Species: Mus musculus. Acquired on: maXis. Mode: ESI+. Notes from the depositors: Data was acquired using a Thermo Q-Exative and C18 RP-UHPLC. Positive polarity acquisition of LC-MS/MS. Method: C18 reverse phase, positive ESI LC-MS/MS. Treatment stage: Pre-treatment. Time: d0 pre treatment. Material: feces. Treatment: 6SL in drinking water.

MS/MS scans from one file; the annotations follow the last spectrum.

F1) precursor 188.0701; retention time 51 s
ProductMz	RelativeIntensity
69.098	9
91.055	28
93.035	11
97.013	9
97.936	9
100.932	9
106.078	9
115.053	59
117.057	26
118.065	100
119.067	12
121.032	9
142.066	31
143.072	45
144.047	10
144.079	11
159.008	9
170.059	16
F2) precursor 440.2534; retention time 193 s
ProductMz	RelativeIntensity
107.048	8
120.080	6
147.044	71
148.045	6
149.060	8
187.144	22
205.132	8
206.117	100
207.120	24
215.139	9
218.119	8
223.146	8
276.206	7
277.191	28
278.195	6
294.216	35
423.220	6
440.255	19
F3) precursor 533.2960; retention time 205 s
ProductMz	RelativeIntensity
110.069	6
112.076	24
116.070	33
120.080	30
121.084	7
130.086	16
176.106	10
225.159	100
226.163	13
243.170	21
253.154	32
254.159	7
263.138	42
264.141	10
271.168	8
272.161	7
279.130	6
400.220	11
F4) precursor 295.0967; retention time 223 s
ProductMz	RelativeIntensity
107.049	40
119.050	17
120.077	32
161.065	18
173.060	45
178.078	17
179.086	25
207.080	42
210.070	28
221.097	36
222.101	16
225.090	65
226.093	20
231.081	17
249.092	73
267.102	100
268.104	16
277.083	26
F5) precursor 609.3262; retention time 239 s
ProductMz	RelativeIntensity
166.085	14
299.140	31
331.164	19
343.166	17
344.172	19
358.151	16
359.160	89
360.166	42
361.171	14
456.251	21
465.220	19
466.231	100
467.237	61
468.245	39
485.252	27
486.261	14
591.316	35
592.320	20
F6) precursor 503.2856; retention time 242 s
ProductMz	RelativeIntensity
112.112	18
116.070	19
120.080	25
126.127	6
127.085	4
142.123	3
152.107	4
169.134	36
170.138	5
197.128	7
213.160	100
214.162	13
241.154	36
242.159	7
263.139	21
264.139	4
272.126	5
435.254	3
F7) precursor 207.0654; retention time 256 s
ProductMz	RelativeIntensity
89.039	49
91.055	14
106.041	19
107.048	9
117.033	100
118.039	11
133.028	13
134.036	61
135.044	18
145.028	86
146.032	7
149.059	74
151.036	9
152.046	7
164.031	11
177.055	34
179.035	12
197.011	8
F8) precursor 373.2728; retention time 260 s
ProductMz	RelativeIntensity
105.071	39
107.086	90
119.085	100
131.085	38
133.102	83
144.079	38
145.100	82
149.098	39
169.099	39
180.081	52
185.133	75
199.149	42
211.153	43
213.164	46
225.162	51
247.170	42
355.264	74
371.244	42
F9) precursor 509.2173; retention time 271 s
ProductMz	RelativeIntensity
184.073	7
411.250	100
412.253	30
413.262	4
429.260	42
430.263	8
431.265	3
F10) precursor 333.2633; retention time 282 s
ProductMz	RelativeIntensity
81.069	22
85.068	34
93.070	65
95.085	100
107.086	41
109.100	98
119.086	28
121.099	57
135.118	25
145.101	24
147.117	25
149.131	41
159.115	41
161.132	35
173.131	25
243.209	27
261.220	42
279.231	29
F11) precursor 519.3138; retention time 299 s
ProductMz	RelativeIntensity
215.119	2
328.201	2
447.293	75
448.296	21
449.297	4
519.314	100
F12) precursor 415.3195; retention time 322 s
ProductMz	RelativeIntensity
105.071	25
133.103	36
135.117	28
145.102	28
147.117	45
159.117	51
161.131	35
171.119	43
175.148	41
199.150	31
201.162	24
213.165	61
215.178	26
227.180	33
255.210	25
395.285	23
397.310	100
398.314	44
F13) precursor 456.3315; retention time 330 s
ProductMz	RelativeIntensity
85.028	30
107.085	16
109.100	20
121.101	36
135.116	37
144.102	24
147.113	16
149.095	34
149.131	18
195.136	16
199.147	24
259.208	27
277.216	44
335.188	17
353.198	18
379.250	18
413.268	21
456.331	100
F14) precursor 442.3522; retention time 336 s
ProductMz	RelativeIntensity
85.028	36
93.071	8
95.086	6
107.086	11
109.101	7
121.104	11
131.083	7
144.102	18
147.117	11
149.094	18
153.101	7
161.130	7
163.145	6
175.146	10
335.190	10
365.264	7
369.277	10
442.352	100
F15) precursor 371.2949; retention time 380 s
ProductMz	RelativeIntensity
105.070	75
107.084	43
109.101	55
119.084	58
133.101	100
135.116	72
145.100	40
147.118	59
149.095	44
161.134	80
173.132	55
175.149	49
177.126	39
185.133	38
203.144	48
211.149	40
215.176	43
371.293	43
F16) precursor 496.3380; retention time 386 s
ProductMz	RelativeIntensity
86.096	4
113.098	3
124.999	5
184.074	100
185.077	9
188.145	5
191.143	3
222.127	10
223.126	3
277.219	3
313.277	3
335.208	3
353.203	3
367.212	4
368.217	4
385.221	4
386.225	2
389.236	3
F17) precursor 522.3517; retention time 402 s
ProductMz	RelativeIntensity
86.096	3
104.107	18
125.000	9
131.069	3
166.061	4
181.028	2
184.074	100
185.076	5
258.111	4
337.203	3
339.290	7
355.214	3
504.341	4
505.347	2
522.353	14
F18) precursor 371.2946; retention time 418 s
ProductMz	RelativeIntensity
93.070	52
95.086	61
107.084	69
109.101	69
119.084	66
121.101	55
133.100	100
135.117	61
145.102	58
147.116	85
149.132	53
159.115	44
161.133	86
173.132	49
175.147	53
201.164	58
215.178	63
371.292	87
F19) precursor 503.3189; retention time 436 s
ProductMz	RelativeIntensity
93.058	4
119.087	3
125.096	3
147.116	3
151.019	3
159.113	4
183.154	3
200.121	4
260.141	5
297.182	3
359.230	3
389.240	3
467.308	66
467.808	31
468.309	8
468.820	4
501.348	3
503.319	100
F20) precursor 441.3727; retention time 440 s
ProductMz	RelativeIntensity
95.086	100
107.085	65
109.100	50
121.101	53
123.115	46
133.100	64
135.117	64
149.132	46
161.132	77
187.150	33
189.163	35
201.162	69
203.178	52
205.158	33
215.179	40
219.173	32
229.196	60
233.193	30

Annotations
F1 (188.0701): Composition C11H10NO2+; not identified further. Class: Indoles and derivatives.
F2 (440.2534): Peaks explained: 206.117 C12H16NO2+, 147.044 C9H7O2+. Likely formula C25H33N3O4 ([M+H]+, ion C25H34N3O4+). Class: Cinnamic acids and derivatives.
Structure candidates for C25H33N3O4 [M+H]+, most likely first: NCCCCN(CCCNC(=O)CCc1ccc(O)cc1)C(=O)C=Cc1ccc(O)cc1 (in silico) (0.13); O=C(C=Cc1ccc(O)cc1)NCCCCNCCCNC(=O)CCc1ccc(O)cc1 (in silico) (0.09); none of these (0.78)
F3 (533.2960): Assigned ions: 263.138 C14H19N2O3+, 253.154 C13H21N2O3+, 225.159 C12H21N2O2+, 116.070 C5H10NO2+. Likely formula C27H40N4O7 ([M+H]+, ion C27H41N4O7+).
F4 (295.0967): Composition C18H15O4+; not identified further.
F5 (609.3262): Likely formula C33H44N4O7 ([M+H]+, ion C33H45N4O7+). Class: Tetrapyrroles and derivatives.
F6 (503.2856): Fragment formulas: 213.160 C11H21N2O2+, 169.134 C9H17N2O+. Likely formula C26H38N4O6 ([M+H]+, ion C26H39N4O6+).
F7 (207.0654): Assigned ions: 177.055 C10H9O3+, 149.059 C9H9O2+, 145.028 C9H5O2+, 135.044 C8H7O2+, 117.033 C8H5O+, 89.039 C7H5+. Composition C11H11O4+; not identified further.
F8 (373.2728): Composition C24H37O3+; not identified further. Class: Steroids and steroid derivatives.
F9 (509.2173): Likely formula C24H38O8S ([M+Na]+, ion C24H38NaO8S+). Class: Steroids and steroid derivatives.
Structure candidates for C24H38O8S [M+Na]+, most likely first: CC(CCC(=O)O)C1CCC2C3C(O)CC4CC(OS(=O)(=O)O)CCC4(C)C3CC(=O)C12C (in silico) (0.13); CC(CCC(=O)O)C1CCC2C3C(OS(=O)(=O)O)CC4CC(=O)CCC4(C)C3CC(O)C12C (0.13); CC(CCC(=O)O)C1CCC2C3C(=O)CC4CC(O)CCC4(C)C3CC(OS(=O)(=O)O)C12C (in silico) (0.03); none of these (0.71)
F10 (333.2633): Peaks explained: 109.100 C8H13+, 95.085 C7H11+, 93.070 C7H9+. Likely formula C18H36O5 ([M+H]+, ion C18H37O5+).
F11 (519.3138): Unknown.
F12 (415.3195): Composition C27H43O3+; not identified further. Class: Steroids and steroid derivatives.
F13 (456.3315): Level 3: CAR 18:2;O2 | C25H45NO6 | [M+H]+.
F14 (442.3522): Level 3: CAR 18:1;O | C25H47NO5 | [M+H]+.
F15 (371.2949): Fragments: 161.134 C12H17+, 135.116 C10H15+, 133.101 C10H13+, 105.070 C8H9+. Composition C25H39O2+; not identified further.
F16 (496.3380): Fragments: 124.999 C2H6O4P+, 86.096 C5H12N+. Composition C24H51NO7P+; not identified further. Class: Glycerophospholipids.
F17 (522.3517): The precursor loses C5H14NO4P (phosphocholine) to 339.290. Characteristic ions: 184.074 phosphocholine head group, 104.107 choline. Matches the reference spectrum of LPC 18:1: C26H52NO7P, ion [M+H]+. Double-bond position and branching are not determined.
F18 (371.2946): Composition C25H39O2+; not identified further. Class: Steroids and steroid derivatives.
F19 (503.3189): Unassigned.
F20 (441.3727): Composition C30H49O2+; not identified further.
